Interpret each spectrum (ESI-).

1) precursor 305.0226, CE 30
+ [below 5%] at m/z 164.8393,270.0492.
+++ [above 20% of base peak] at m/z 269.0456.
Ion C15H10ClO5-, likely [M+Cl]- of C15H10O5; structure open. (p = 0.97). Eluted at 4.5 min.
Peak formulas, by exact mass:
  269.0456 C15H9O5-
Chance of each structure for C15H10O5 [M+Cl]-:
  0.13 Apigenin, O=c1cc(-c2ccc(O)cc2)oc2cc(O)cc(O)c12
  0.03 Galangin, O=c1c(O)c(-c2ccccc2)oc2cc(O)cc(O)c12
  0.84 none of these

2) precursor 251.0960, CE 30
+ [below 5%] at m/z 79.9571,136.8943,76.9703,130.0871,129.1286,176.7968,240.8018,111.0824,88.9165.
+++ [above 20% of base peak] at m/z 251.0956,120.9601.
Ion C10H19O5S-, likely [M-H]- of C10H20O5S; structure open. Class: Organic sulfonic acids and derivatives. (p = 0.98). Eluted at 4.5 min.
Peak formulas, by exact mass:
  76.9703 CHO2S-
  120.9601 C2HO4S-
  251.0956 C10H19O5S- (precursor)
Chance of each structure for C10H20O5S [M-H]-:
  0.47 2-octoxy-2-oxoethanesulfonic acid, CCCCCCCCOC(=O)CS(=O)(=O)O
  0.06 2-(6-methylheptoxy)-2-oxoethanesulfonic acid, CC(C)CCCCCOC(=O)CS(=O)(=O)O
  0.05 CCCCC(CC)COC(=O)CS(=O)(=O)O (in silico)
  0.42 none of these

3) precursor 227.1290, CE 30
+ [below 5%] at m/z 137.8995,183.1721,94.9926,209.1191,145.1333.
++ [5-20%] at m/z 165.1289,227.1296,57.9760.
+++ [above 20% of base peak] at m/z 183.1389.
Ion C12H19O4-, likely [M-H]- of C12H20O4; structure open. (p = 0.99). Eluted at 4.5 min.
Peak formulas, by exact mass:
  165.1289 C11H17O-
  183.1389 C11H19O2-
  227.1296 C12H19O4- (precursor)

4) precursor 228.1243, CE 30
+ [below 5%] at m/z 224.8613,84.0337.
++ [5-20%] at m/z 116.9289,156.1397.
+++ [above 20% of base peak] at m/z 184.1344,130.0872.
Ion C11H18NO4-, likely [M-H]- of C11H19NO4; structure open. Class: Carboxylic acids and derivatives. (p = 0.99). Eluted at 4.7 min.
Peak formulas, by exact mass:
  130.0872 C6H12NO2-
  156.1397 C9H18NO-
  184.1344 C10H18NO2-

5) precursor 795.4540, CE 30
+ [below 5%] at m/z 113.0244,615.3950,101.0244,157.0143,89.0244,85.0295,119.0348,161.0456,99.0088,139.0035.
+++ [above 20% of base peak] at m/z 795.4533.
Ion C42H67O14-, likely [M-H]- of C42H68O14; structure open. Class: Prenol lipids. (p = 1.00). Eluted at 4.7 min.
Peak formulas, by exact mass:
  85.0295 C4H5O2-
  89.0244 C3H5O3-
  99.0088 C4H3O3-
  101.0244 C4H5O3-
  113.0244 C5H5O3-
  119.0348 C4H7O4-
  157.0143 C6H5O5-
  161.0456 C6H9O5-
  615.3950 C29H59O13-
  795.4533 C42H67O14- (precursor)
Chance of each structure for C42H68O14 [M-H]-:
  0.30 Soyasaponin III, CC1(C)CC(O)C2(C)CCC3(C)C(=CCC4C5(C)CCC(OC6OC(C(=O)O)C(O)C(O)C6OC6OC(CO)C(O)C(O)C6O)C(C)(CO)C5CCC43C)C2C1
  0.05 CC1(C)CCC2(CO)C(O)CC3(C)C(=CCC4C5(C)CCC(OC6OC(C(=O)O)C(O)C(O)C6OC6OC(CO)C(O)C(O)C6O)C(C)(C)C5CCC43C)C2C1
  0.04 CC1(C)CCC2(CO)C(O)CC3(C)C(=CCC4C5(C)CCC(OC6OC(C(=O)O)C(O)C(OC7OC(CO)C(O)C(O)C7O)C6O)C(C)(C)C5CCC43C)C2C1
  0.61 none of these

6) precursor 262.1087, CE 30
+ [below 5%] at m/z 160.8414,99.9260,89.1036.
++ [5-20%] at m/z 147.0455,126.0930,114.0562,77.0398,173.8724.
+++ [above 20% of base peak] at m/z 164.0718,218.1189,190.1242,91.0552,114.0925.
Ion C14H16NO4-, likely [M-H]- of C14H17NO4; structure open. Class: Carboxylic acids and derivatives. (p = 0.99). Eluted at 4.7 min.
Peak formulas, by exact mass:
  77.0398 C6H5-
  91.0552 C7H7-
  114.0562 C5H8NO2-
  114.0925 C6H12NO-
  126.0930 C7H12NO-
  147.0455 C9H7O2-
  164.0718 C9H10NO2-
  190.1242 C12H16NO-
  218.1189 C13H16NO2-
Chance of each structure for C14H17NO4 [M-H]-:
  0.14 2-(2-oxopentanoylamino)-3-phenylpropanoic acid, CCCC(=O)C(=O)NC(Cc1ccccc1)C(=O)O
  0.06 CC(C)C(=O)C(=O)NC(Cc1ccccc1)C(=O)O (in silico)
  0.80 none of these

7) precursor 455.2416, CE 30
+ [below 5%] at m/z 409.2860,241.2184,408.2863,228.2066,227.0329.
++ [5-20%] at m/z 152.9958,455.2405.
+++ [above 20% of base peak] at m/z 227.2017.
LPG 14:0, C20H41O9P, [M-H]-; lysophosphatidylglycerol by its class-specific fragments. Eluted at 4.8 min.
Peak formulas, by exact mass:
  152.9958 C3H6O5P-
  227.2017 C14H27O2-
  455.2405 C20H40O9P- (precursor)

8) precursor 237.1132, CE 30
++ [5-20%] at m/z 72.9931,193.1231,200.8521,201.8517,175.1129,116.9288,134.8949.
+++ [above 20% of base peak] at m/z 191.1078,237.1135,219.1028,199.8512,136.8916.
Ion formula C13H17O4-; adduct and structure open. (p = 1.00). Eluted at 4.9 min.
Peak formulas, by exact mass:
  72.9931 C2HO3-
  175.1129 C12H15O-
  191.1078 C12H15O2-
  193.1231 C12H17O2-
  219.1028 C13H15O3-
  237.1135 C13H17O4- (precursor)

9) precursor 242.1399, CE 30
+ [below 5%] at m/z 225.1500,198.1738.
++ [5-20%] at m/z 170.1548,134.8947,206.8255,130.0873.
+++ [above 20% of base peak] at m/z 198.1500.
Ion C12H20NO4-, likely [M-H]- of C12H21NO4; structure open. Class: Carboxylic acids and derivatives. (p = 0.96). Eluted at 4.9 min.
Peak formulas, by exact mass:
  130.0873 C6H12NO2-
  170.1548 C10H20NO-
  198.1500 C11H20NO2-

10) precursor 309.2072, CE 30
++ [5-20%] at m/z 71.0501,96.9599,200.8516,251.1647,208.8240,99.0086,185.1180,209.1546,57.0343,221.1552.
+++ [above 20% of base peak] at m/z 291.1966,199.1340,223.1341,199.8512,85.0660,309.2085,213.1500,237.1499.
Ion C18H29O4-, likely [M-H]- of C18H30O4; structure open. (p = 0.96). Eluted at 5.0 min.
Peak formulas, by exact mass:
  57.0343 C3H5O-
  71.0501 C4H7O-
  85.0660 C5H9O-
  99.0086 C4H3O3-
  185.1180 C10H17O3-
  199.1340 C11H19O3-
  209.1546 C13H21O2-
  213.1500 C12H21O3-
  221.1552 C14H21O2-
  223.1341 C13H19O3-
  237.1499 C14H21O3-
  251.1647 C15H23O3-
  291.1966 C18H27O3-
  309.2085 C18H29O4- (precursor)

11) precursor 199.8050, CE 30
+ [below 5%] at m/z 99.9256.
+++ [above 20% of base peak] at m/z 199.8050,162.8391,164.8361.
No annotation. Eluted at 5.1 min.

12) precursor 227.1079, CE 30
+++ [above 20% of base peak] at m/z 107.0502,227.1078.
Ion C15H15O2-, likely [M-H]- of C15H16O2; structure open. Class: Benzene and substituted derivatives. (p = 0.99). Eluted at 5.2 min.
Peak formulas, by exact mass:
  107.0502 C7H7O-
  227.1078 C15H15O2- (precursor)
Chance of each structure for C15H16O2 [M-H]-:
  0.15 2-[(2-hydroxy-5-methylphenyl)methyl]-4-methylphenol, Cc1ccc(O)c(Cc2cc(C)ccc2O)c1
  0.04 4-[(4-hydroxy-3-methylphenyl)methyl]-2-methylphenol, Cc1cc(Cc2ccc(O)c(C)c2)ccc1O
  0.81 none of these

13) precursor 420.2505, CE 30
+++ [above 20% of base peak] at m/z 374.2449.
Ion formula C22H34N3O5-; adduct and structure open. Class: Benzene and substituted derivatives. (p = 0.98). Eluted at 5.2 min.
Peak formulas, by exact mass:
  374.2449 C21H32N3O3-

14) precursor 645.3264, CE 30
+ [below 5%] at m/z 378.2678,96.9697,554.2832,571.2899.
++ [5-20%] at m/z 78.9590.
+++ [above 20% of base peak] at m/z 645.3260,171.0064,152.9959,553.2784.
Best formula C28H55O14P as [M-H]-; not identified further. Eluted at 5.2 min.
Peak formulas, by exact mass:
  78.9590 O3P-
  152.9959 C3H6O5P-
  171.0064 C3H8O6P-
  553.2784 C25H46O11P-
  645.3260 C28H54O14P- (precursor)

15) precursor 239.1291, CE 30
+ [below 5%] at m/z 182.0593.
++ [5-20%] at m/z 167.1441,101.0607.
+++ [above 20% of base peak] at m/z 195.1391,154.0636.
Ion C13H19O4-, likely [M-H]- of C13H20O4; structure open. (p = 0.99). Eluted at 5.2 min.
Peak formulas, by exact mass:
  101.0607 C5H9O2-
  154.0636 C8H10O3-•
  167.1441 C11H19O-
  195.1391 C12H19O2-
Chance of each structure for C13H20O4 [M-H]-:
  0.07 CC(C)CC(=O)C1=C(O)C(CC(C)C)OC1=O
  0.07 CC(C)(C)C(=O)C1(O)OC(=O)C=C1C(C)(C)C (in silico)
  0.86 none of these

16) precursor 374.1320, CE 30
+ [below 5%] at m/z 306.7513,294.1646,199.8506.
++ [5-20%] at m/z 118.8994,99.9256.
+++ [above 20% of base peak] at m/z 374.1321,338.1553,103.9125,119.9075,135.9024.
No confident match or formula. Eluted at 5.4 min.

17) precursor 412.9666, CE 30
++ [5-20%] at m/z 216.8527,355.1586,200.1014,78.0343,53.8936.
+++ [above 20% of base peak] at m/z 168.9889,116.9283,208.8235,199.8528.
Unknown. Eluted at 5.4 min.

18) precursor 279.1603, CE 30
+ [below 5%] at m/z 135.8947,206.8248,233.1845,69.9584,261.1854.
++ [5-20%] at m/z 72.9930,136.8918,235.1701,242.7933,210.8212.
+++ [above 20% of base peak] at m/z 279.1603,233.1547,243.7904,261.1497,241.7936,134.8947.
Ion formula C16H23O4-; adduct and structure open. (p = 1.00). Eluted at 5.4 min.
Peak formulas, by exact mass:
  72.9930 C2HO3-
  233.1547 C15H21O2-
  235.1701 C15H23O2-
  261.1497 C16H21O3-
  279.1603 C16H23O4- (precursor)

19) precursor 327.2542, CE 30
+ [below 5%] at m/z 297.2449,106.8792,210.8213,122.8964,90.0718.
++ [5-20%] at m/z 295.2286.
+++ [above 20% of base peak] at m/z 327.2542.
Ion formula C19H35O4-; adduct and structure open. Class: Fatty Acyls. (p = 0.96). Eluted at 5.5 min.
Peak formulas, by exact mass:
  295.2286 C18H31O3-
  327.2542 C19H35O4- (precursor)
Chance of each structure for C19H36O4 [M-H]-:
  0.11 18-methoxy-18-oxooctadecanoic acid, COC(=O)CCCCCCCCCCCCCCCCC(=O)O
  0.89 none of these

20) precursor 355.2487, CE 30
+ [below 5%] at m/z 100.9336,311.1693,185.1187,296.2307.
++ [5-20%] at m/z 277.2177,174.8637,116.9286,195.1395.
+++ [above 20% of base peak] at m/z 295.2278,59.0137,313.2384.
Ion formula C20H35O5-; adduct and structure open. (p = 1.00). Eluted at 5.6 min.
Peak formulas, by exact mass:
  59.0137 C2H3O2-
  195.1395 C12H19O2-
  277.2177 C18H29O2-
  295.2278 C18H31O3-
  313.2384 C18H33O4-

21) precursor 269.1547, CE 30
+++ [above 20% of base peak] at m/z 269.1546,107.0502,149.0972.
Ion C18H21O2-, likely [M-H]- of C18H22O2; structure open. Class: Benzene and substituted derivatives. (p = 1.00). Eluted at 5.6 min.
Peak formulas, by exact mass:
  107.0502 C7H7O-
  149.0972 C10H13O-
  269.1546 C18H21O2- (precursor)

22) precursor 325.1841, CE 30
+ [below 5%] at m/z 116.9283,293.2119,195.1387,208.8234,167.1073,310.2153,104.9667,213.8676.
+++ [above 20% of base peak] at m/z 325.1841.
Unassigned. Eluted at 5.6 min.

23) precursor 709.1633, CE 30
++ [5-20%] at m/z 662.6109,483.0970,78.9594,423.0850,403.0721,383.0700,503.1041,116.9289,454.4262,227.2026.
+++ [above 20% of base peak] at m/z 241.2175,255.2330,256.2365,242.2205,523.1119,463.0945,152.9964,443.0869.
Unknown. Eluted at 5.7 min.

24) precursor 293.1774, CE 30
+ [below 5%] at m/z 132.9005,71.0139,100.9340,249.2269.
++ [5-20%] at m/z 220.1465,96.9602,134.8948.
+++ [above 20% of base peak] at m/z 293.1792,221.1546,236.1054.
No confident match or formula. Eluted at 5.7 min.

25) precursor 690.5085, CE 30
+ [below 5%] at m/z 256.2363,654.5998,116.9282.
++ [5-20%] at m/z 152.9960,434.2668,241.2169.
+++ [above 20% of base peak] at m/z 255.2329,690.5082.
Ion formula C37H73NO8P-; adduct and structure open. Class: Glycerophospholipids. (p = 1.00). Eluted at 5.7 min.
Peak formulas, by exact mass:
  152.9960 C3H6O5P-
  241.2169 C15H29O2-
  255.2329 C16H31O2-
  434.2668 C21H41NO6P-
  690.5082 C37H73NO8P- (precursor)

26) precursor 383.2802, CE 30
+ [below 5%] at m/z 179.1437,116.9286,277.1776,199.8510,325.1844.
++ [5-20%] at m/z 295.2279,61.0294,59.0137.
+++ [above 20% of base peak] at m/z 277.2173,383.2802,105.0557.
Ion formula C22H39O5-; adduct and structure open. Class: Fatty Acyls. (p = 1.00). Eluted at 5.7 min.
Peak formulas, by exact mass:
  59.0137 C2H3O2-
  61.0294 C2H5O2-
  105.0557 C4H9O3-
  179.1437 C12H19O-
  277.2173 C18H29O2-
  295.2279 C18H31O3-
  383.2802 C22H39O5- (precursor)

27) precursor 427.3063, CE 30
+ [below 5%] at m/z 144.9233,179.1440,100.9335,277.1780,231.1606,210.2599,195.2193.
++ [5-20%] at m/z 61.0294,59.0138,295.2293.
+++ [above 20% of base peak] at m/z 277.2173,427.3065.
Ion C24H43O6-, likely [M-H]- of C24H44O6; structure open. Class: Fatty Acyls. (p = 0.91). Eluted at 5.8 min.
Peak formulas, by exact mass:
  59.0138 C2H3O2-
  61.0294 C2H5O2-
  179.1440 C12H19O-
  277.2173 C18H29O2-
  427.3065 C24H43O6- (precursor)
Chance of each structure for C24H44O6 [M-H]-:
  0.08 CCCCCC(C=CC=CCCCCCCCC(=O)O)OCCOCCOCCO (in silico)
  0.05 CCCCCC(O)C=CC=CCCCCCCCC(=O)OCCOCCOCCO (in silico)
  0.87 none of these

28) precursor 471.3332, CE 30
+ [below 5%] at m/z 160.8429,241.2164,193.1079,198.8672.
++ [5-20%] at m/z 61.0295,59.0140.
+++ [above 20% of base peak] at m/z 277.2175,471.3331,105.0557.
C26H47O7- fits the precursor and fragments; [M-H]- of C26H48O7. Structure not assigned. Eluted at 5.8 min.
Peak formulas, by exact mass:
  59.0140 C2H3O2-
  61.0295 C2H5O2-
  105.0557 C4H9O3-
  277.2175 C18H29O2-
  471.3331 C26H47O7- (precursor)

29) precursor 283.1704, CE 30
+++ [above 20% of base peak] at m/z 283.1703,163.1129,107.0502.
Ion C19H23O2-, likely [M-H]- of C19H24O2; structure open. Class: Benzene and substituted derivatives. (p = 1.00). Eluted at 6.0 min.
Peak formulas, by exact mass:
  107.0502 C7H7O-
  163.1129 C11H15O-
  283.1703 C19H23O2- (precursor)
Chance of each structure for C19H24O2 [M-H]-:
  0.39 Cc1ccc(O)c(Cc2cc(C)cc(C(C)(C)C)c2O)c1
  0.03 3-butyl-2-[(2-hydroxy-5-methylphenyl)methyl]-4-methylphenol, CCCCc1c(C)ccc(O)c1Cc1cc(C)ccc1O
  0.58 none of these

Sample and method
Organism: Lacticaseibacillus casei
Instrument: Thermo Orbitrap Exploris 120
Preparation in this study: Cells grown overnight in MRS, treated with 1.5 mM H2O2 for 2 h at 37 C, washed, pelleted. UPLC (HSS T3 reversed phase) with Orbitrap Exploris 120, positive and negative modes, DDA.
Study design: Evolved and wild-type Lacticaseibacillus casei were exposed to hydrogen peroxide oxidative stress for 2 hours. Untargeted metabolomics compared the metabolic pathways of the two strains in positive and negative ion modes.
Genotype: wild type
Medium: MRS
Material: bacterial cells
Method: negative ion mode, reversed phase
Treatment: hydrogen peroxide oxidative stress
Dose: 1.5 mM
Time: 2 hours
Study: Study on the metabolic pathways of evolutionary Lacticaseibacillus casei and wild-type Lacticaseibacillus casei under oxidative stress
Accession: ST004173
